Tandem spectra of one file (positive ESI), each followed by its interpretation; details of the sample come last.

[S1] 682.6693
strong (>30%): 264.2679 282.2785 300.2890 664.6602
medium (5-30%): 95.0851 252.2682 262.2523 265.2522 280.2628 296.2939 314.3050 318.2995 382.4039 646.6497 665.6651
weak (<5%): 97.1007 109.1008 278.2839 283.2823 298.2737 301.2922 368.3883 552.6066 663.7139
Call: Ion C43H88NO4+, likely [M+H]+ of C43H87NO4; structure open. Class: Sphingolipids. (p = 0.99). tR 25.5 min.
Annotated peaks: 95.0851: C7H11+; 109.1008: C8H13+; 252.2682: C17H34N+; 262.2523: C18H32N+; 264.2679: C18H34N+; 265.2522: C18H33O+; 280.2628: C18H34NO+; 282.2785: C18H36NO+; 296.2939: C19H38NO+; 298.2737: C18H36NO2+; 300.2890: C18H38NO2+; 314.3050: C19H40NO2+; 318.2995: C18H40NO3+; 382.4039: C25H52NO+; 646.6497: C43H84NO2+; 664.6602: C43H86NO3+

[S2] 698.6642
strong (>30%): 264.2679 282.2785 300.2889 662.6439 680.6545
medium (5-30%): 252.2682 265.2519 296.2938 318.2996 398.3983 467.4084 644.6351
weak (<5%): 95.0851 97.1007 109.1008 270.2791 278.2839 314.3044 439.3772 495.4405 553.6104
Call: Ion C43H88NO5+, likely [M+H]+ of C43H87NO5; structure open. (p = 0.99). tR 25.5 min.
Annotated peaks: 252.2682: C17H34N+; 264.2679: C18H34N+; 265.2519: C18H33O+; 282.2785: C18H36NO+; 296.2938: C19H38NO+; 300.2889: C18H38NO2+; 314.3044: C19H40NO2+; 318.2996: C18H40NO3+; 398.3983: C25H52NO2+; 644.6351: C43H82NO2+; 662.6439: C43H84NO3+; 680.6545: C43H86NO4+

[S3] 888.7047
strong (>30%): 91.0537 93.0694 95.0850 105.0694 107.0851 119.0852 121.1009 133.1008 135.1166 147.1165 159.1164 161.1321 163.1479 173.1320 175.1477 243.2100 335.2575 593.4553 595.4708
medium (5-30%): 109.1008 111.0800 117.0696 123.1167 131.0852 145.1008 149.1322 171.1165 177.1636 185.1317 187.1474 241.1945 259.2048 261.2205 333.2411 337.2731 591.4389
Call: Lipid: TG 54:10 (C57H90O6, [M+NH4]+). Sum composition; the individual chains are not resolved. tR 25.5 min.
Annotated peaks: 91.0537: C7H7+; 93.0694: C7H9+; 95.0850: C7H11+; 105.0694: C8H9+; 107.0851: C8H11+; 109.1008: C8H13+; 111.0800: C7H11O+; 117.0696: C9H9+; 119.0852: C9H11+; 121.1009: C9H13+; 123.1167: C9H15+; 131.0852: C10H11+; 133.1008: C10H13+; 135.1166: C10H15+; 145.1008: C11H13+; 147.1165: C11H15+; 149.1322: C11H17+; 159.1164: C12H15+; 161.1321: C12H17+; 163.1479: C12H19+; 171.1165: C13H15+; 173.1320: C13H17+; 175.1477: C13H19+; 177.1636: C13H21+; 185.1317: C14H17+; 187.1474: C14H19+; 241.1945: C18H25+; 243.2100: C18H27+; 259.2048: C18H27O+; 261.2205: C18H29O+; 333.2411: C21H33O3+; 335.2575: C21H35O3+; 337.2731: C21H37O3+; 591.4389: C39H59O4+; 593.4553: C39H61O4+; 595.4708: C39H63O4+

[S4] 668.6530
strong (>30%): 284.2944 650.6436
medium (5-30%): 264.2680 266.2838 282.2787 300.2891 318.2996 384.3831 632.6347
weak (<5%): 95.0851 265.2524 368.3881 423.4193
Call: Ion C42H86NO4+, likely [M+H]+ of C42H85NO4; structure open. Class: Sphingolipids. (p = 0.97). tR 25.6 min.
Annotated peaks: 264.2680: C18H34N+; 266.2838: C18H36N+; 282.2787: C18H36NO+; 284.2944: C18H38NO+; 300.2891: C18H38NO2+; 318.2996: C18H40NO3+; 384.3831: C24H50NO2+; 632.6347: C42H82NO2+; 650.6436: C42H84NO3+

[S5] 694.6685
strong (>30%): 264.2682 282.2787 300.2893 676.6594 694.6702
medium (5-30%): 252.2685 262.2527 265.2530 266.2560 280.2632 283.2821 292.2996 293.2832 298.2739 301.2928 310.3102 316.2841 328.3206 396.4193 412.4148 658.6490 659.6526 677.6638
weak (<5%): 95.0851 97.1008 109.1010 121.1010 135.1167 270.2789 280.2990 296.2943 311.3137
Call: Ion formula C44H88NO4+; adduct and structure open. (p = 1.00). tR 25.6 min.
Annotated peaks: 95.0851: C7H11+; 109.1010: C8H13+; 121.1010: C9H13+; 135.1167: C10H15+; 252.2685: C17H34N+; 262.2527: C18H32N+; 264.2682: C18H34N+; 265.2530: C18H33O+; 270.2789: C17H36NO+; 280.2632: C18H34NO+; 282.2787: C18H36NO+; 292.2996: C20H38N+; 293.2832: C20H37O+; 298.2739: C18H36NO2+; 300.2893: C18H38NO2+; 310.3102: C20H40NO+; 316.2841: C18H38NO3+; 328.3206: C20H42NO2+; 396.4193: C26H54NO+; 412.4148: C26H54NO2+; 658.6490: C44H84NO2+; 676.6594: C44H86NO3+; 694.6702: C44H88NO4+ precursor

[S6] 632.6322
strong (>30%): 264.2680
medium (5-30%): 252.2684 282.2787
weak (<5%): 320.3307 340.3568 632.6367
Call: Ion formula C42H82NO2+; adduct and structure open. Class: Sphingolipids. (p = 1.00). tR 25.6 min.
Annotated peaks: 252.2684: C17H34N+; 264.2680: C18H34N+; 282.2787: C18H36NO+; 320.3307: C22H42N+; 632.6367: C42H82NO2+ precursor

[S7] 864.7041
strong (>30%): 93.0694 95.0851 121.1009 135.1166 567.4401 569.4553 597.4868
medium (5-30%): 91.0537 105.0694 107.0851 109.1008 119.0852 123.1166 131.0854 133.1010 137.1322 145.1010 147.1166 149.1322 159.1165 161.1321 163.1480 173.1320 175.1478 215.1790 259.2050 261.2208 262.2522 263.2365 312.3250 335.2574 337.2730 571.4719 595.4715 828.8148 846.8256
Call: [M+NH4]+ of TG 52:8, C55H90O6 (rule-based lipid annotation). Only the total of carbons and double bonds is known. tR 25.6 min.
Annotated peaks: 91.0537: C7H7+; 93.0694: C7H9+; 95.0851: C7H11+; 105.0694: C8H9+; 107.0851: C8H11+; 109.1008: C8H13+; 119.0852: C9H11+; 121.1009: C9H13+; 123.1166: C9H15+; 131.0854: C10H11+; 133.1010: C10H13+; 135.1166: C10H15+; 137.1322: C10H17+; 145.1010: C11H13+; 147.1166: C11H15+; 149.1322: C11H17+; 159.1165: C12H15+; 161.1321: C12H17+; 163.1480: C12H19+; 173.1320: C13H17+; 175.1478: C13H19+; 215.1790: C16H23+; 259.2050: C18H27O+; 261.2208: C18H29O+; 262.2522: C18H32N+; 263.2365: C18H31O+; 312.3250: C20H42NO+; 335.2574: C21H35O3+; 337.2730: C21H37O3+; 567.4401: C37H59O4+; 569.4553: C37H61O4+; 571.4719: C37H63O4+; 595.4715: C39H63O4+; 597.4868: C39H65O4+

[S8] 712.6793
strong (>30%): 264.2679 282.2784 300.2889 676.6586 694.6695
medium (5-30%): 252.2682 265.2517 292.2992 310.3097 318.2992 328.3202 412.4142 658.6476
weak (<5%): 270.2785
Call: Ion C44H90NO5+, likely [M+H]+ of C44H89NO5; structure open. (p = 0.99). tR 25.7 min.
Annotated peaks: 252.2682: C17H34N+; 264.2679: C18H34N+; 265.2517: C18H33O+; 282.2784: C18H36NO+; 292.2992: C20H38N+; 300.2889: C18H38NO2+; 310.3097: C20H40NO+; 318.2992: C18H40NO3+; 328.3202: C20H42NO2+; 412.4142: C26H54NO2+; 658.6476: C44H84NO2+; 676.6586: C44H86NO3+; 694.6695: C44H88NO4+

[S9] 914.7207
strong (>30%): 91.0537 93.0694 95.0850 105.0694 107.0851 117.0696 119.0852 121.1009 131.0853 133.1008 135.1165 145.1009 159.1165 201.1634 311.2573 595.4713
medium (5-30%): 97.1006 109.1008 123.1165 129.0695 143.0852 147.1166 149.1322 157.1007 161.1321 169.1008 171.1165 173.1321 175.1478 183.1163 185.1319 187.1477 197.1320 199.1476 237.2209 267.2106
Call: Ion C59H96NO6+, likely [M+NH4]+ of C59H92O6; structure open. Class: Glycerolipids. (p = 0.99). tR 25.8 min.
Annotated peaks: 91.0537: C7H7+; 93.0694: C7H9+; 95.0850: C7H11+; 97.1006: C7H13+; 105.0694: C8H9+; 107.0851: C8H11+; 109.1008: C8H13+; 117.0696: C9H9+; 119.0852: C9H11+; 121.1009: C9H13+; 123.1165: C9H15+; 129.0695: C10H9+; 131.0853: C10H11+; 133.1008: C10H13+; 135.1165: C10H15+; 143.0852: C11H11+; 145.1009: C11H13+; 147.1166: C11H15+; 149.1322: C11H17+; 157.1007: C12H13+; 159.1165: C12H15+; 161.1321: C12H17+; 169.1008: C13H13+; 171.1165: C13H15+; 173.1321: C13H17+; 175.1478: C13H19+; 183.1163: C14H15+; 185.1319: C14H17+; 187.1477: C14H19+; 197.1320: C15H17+; 199.1476: C15H19+; 201.1634: C15H21+; 237.2209: C16H29O+; 267.2106: C20H27+; 311.2573: C19H35O3+; 595.4713: C39H63O4+

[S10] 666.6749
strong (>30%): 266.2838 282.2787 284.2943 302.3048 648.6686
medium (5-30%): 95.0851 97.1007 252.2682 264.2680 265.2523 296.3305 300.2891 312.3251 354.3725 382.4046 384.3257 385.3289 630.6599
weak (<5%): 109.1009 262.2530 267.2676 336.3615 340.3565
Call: Ion C43H88NO3+, likely [M+H]+ of C43H87NO3; structure open. Class: Sphingolipids. (p = 0.98). tR 25.8 min.
Annotated peaks: 95.0851: C7H11+; 97.1007: C7H13+; 109.1009: C8H13+; 252.2682: C17H34N+; 264.2680: C18H34N+; 265.2523: C18H33O+; 266.2838: C18H36N+; 282.2787: C18H36NO+; 284.2943: C18H38NO+; 296.3305: C20H42N+; 300.2891: C18H38NO2+; 302.3048: C18H40NO2+; 312.3251: C20H42NO+; 354.3725: C23H48NO+; 382.4046: C25H52NO+

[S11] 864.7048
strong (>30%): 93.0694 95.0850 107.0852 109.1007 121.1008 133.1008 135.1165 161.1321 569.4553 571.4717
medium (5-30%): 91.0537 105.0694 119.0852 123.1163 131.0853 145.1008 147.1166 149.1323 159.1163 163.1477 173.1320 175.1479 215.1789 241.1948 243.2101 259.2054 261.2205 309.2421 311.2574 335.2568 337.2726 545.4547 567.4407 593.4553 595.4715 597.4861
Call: Level 3: TG 52:8 | C55H90O6 | [M+NH4]+. Sum composition; the individual chains are not resolved. tR 25.8 min.
Annotated peaks: 91.0537: C7H7+; 93.0694: C7H9+; 95.0850: C7H11+; 105.0694: C8H9+; 107.0852: C8H11+; 109.1007: C8H13+; 119.0852: C9H11+; 121.1008: C9H13+; 123.1163: C9H15+; 131.0853: C10H11+; 133.1008: C10H13+; 135.1165: C10H15+; 145.1008: C11H13+; 147.1166: C11H15+; 149.1323: C11H17+; 159.1163: C12H15+; 161.1321: C12H17+; 163.1477: C12H19+; 173.1320: C13H17+; 175.1479: C13H19+; 215.1789: C16H23+; 241.1948: C18H25+; 243.2101: C18H27+; 259.2054: C18H27O+; 261.2205: C18H29O+; 309.2421: C19H33O3+; 311.2574: C19H35O3+; 335.2568: C21H35O3+; 337.2726: C21H37O3+; 545.4547: C35H61O4+; 567.4407: C37H59O4+; 569.4553: C37H61O4+; 571.4717: C37H63O4+; 593.4553: C39H61O4+; 595.4715: C39H63O4+; 597.4861: C39H65O4+

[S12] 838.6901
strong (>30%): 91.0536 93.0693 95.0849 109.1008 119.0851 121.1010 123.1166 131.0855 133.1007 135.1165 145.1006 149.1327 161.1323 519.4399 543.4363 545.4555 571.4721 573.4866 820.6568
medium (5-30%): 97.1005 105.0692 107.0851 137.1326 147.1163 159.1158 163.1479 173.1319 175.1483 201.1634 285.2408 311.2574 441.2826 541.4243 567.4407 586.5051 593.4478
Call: Ion formula C53H92NO6+; adduct and structure open. Class: Glycerolipids. (p = 1.00). tR 25.8 min.
Annotated peaks: 91.0536: C7H7+; 93.0693: C7H9+; 95.0849: C7H11+; 97.1005: C7H13+; 105.0692: C8H9+; 107.0851: C8H11+; 109.1008: C8H13+; 119.0851: C9H11+; 121.1010: C9H13+; 123.1166: C9H15+; 131.0855: C10H11+; 133.1007: C10H13+; 135.1165: C10H15+; 137.1326: C10H17+; 145.1006: C11H13+; 147.1163: C11H15+; 149.1327: C11H17+; 159.1158: C12H15+; 161.1323: C12H17+; 163.1479: C12H19+; 173.1319: C13H17+; 175.1483: C13H19+; 201.1634: C15H21+; 285.2408: C17H33O3+; 311.2574: C19H35O3+; 519.4399: C33H59O4+; 541.4243: C35H57O4+; 545.4555: C35H61O4+; 567.4407: C37H59O4+; 571.4721: C37H63O4+; 573.4866: C37H65O4+; 586.5051: C34H68NO6+; 820.6568: C53H88O6+•

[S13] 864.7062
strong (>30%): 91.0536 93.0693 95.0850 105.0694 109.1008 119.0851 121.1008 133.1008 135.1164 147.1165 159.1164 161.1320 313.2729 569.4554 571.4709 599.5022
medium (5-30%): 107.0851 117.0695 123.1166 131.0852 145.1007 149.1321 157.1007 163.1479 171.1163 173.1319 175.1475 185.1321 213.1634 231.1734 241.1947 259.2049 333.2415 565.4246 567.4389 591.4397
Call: triacylglycerol; TG 52:8; C55H90O6; [M+NH4]+. Sum composition; the individual chains are not resolved. tR 26.0 min.
Annotated peaks: 91.0536: C7H7+; 93.0693: C7H9+; 95.0850: C7H11+; 105.0694: C8H9+; 107.0851: C8H11+; 109.1008: C8H13+; 117.0695: C9H9+; 119.0851: C9H11+; 121.1008: C9H13+; 123.1166: C9H15+; 131.0852: C10H11+; 133.1008: C10H13+; 135.1164: C10H15+; 145.1007: C11H13+; 147.1165: C11H15+; 149.1321: C11H17+; 157.1007: C12H13+; 159.1164: C12H15+; 161.1320: C12H17+; 163.1479: C12H19+; 171.1163: C13H15+; 173.1319: C13H17+; 175.1475: C13H19+; 185.1321: C14H17+; 213.1634: C16H21+; 231.1734: C16H23O+; 241.1947: C18H25+; 259.2049: C18H27O+; 313.2729: C19H37O3+; 333.2415: C21H33O3+; 565.4246: C37H57O4+; 567.4389: C37H59O4+; 569.4554: C37H61O4+; 571.4709: C37H63O4+; 591.4397: C39H59O4+; 599.5022: C39H67O4+

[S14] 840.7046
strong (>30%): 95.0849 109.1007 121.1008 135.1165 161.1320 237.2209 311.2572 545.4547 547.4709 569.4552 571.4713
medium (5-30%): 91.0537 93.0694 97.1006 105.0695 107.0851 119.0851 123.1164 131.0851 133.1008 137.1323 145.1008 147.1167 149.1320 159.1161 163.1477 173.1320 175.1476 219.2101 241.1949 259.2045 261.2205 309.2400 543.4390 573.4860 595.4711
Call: triacylglycerol; TG 50:6; C53H90O6; [M+NH4]+. Only the total of carbons and double bonds is known. tR 26.1 min.
Annotated peaks: 91.0537: C7H7+; 93.0694: C7H9+; 95.0849: C7H11+; 97.1006: C7H13+; 105.0695: C8H9+; 107.0851: C8H11+; 109.1007: C8H13+; 119.0851: C9H11+; 121.1008: C9H13+; 123.1164: C9H15+; 131.0851: C10H11+; 133.1008: C10H13+; 135.1165: C10H15+; 137.1323: C10H17+; 145.1008: C11H13+; 147.1167: C11H15+; 149.1320: C11H17+; 159.1161: C12H15+; 161.1320: C12H17+; 163.1477: C12H19+; 173.1320: C13H17+; 175.1476: C13H19+; 219.2101: C16H27+; 237.2209: C16H29O+; 241.1949: C18H25+; 259.2045: C18H27O+; 261.2205: C18H29O+; 311.2572: C19H35O3+; 543.4390: C35H59O4+; 545.4547: C35H61O4+; 547.4709: C35H63O4+; 569.4552: C37H61O4+; 571.4713: C37H63O4+; 573.4860: C37H65O4+; 595.4711: C39H63O4+

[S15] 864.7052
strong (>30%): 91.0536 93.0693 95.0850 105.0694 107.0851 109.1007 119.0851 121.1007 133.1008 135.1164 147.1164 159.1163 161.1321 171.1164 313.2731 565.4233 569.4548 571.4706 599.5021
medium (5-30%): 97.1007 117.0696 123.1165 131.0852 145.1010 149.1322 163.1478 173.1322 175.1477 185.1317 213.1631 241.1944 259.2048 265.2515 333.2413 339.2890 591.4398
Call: triacylglycerol; TG 52:8; C55H90O6; [M+NH4]+. tR 26.1 min.
Annotated peaks: 91.0536: C7H7+; 93.0693: C7H9+; 95.0850: C7H11+; 97.1007: C7H13+; 105.0694: C8H9+; 107.0851: C8H11+; 109.1007: C8H13+; 117.0696: C9H9+; 119.0851: C9H11+; 121.1007: C9H13+; 123.1165: C9H15+; 131.0852: C10H11+; 133.1008: C10H13+; 135.1164: C10H15+; 145.1010: C11H13+; 147.1164: C11H15+; 149.1322: C11H17+; 159.1163: C12H15+; 161.1321: C12H17+; 163.1478: C12H19+; 171.1164: C13H15+; 173.1322: C13H17+; 175.1477: C13H19+; 185.1317: C14H17+; 213.1631: C16H21+; 241.1944: C18H25+; 259.2048: C18H27O+; 265.2515: C18H33O+; 313.2731: C19H37O3+; 333.2413: C21H33O3+; 339.2890: C21H39O3+; 565.4233: C37H57O4+; 569.4548: C37H61O4+; 571.4706: C37H63O4+; 591.4398: C39H59O4+; 599.5021: C39H67O4+

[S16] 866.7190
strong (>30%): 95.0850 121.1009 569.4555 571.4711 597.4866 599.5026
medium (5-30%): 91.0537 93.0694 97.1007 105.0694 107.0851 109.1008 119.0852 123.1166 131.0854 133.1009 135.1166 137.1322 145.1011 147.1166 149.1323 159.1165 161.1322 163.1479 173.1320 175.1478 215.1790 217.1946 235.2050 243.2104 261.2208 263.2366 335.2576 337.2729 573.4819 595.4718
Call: [M+NH4]+ of TG 52:7, C55H92O6 (rule-based lipid annotation). tR 26.1 min.
Annotated peaks: 91.0537: C7H7+; 93.0694: C7H9+; 95.0850: C7H11+; 97.1007: C7H13+; 105.0694: C8H9+; 107.0851: C8H11+; 109.1008: C8H13+; 119.0852: C9H11+; 121.1009: C9H13+; 123.1166: C9H15+; 131.0854: C10H11+; 133.1009: C10H13+; 135.1166: C10H15+; 137.1322: C10H17+; 145.1011: C11H13+; 147.1166: C11H15+; 149.1323: C11H17+; 159.1165: C12H15+; 161.1322: C12H17+; 163.1479: C12H19+; 173.1320: C13H17+; 175.1478: C13H19+; 215.1790: C16H23+; 217.1946: C16H25+; 235.2050: C16H27O+; 243.2104: C18H27+; 261.2208: C18H29O+; 263.2366: C18H31O+; 335.2576: C21H35O3+; 337.2729: C21H37O3+; 569.4555: C37H61O4+; 571.4711: C37H63O4+; 595.4718: C39H63O4+; 597.4866: C39H65O4+; 599.5026: C39H67O4+

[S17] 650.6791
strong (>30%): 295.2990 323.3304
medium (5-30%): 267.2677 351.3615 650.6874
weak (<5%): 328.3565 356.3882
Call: Ion formula probably C43H88NO2+. (p = 0.68). tR 26.2 min.
Annotated peaks: 267.2677: C18H35O+; 295.2990: C20H39O+; 323.3304: C22H43O+; 351.3615: C24H47O+

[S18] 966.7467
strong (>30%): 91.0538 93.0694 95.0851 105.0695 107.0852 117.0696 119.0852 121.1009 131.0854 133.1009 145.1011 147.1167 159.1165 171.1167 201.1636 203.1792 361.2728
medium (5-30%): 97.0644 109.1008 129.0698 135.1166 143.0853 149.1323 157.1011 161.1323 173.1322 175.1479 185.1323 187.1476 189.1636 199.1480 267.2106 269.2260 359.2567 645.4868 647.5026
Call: Ion C63H100NO6+, likely [M+NH4]+ of C63H96O6; structure open. Class: Glycerolipids. (p = 0.98). tR 26.2 min.
Annotated peaks: 91.0538: C7H7+; 93.0694: C7H9+; 95.0851: C7H11+; 97.0644: C6H9O+; 105.0695: C8H9+; 107.0852: C8H11+; 109.1008: C8H13+; 117.0696: C9H9+; 119.0852: C9H11+; 121.1009: C9H13+; 129.0698: C10H9+; 131.0854: C10H11+; 133.1009: C10H13+; 135.1166: C10H15+; 143.0853: C11H11+; 145.1011: C11H13+; 147.1167: C11H15+; 149.1323: C11H17+; 157.1011: C12H13+; 159.1165: C12H15+; 161.1323: C12H17+; 171.1167: C13H15+; 173.1322: C13H17+; 175.1479: C13H19+; 185.1323: C14H17+; 187.1476: C14H19+; 189.1636: C14H21+; 199.1480: C15H19+; 201.1636: C15H21+; 203.1792: C15H23+; 267.2106: C20H27+; 269.2260: C20H29+; 359.2567: C23H35O3+; 361.2728: C23H37O3+; 645.4868: C43H65O4+; 647.5026: C43H67O4+

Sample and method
Source given for the study: soil microbial community
Mass spectrometer: LTQ Orbitrap Velos Pro
Time: 20 min after wet-up
Treatment: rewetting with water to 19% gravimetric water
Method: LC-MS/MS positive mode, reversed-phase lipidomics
Material: arid grassland soil
Data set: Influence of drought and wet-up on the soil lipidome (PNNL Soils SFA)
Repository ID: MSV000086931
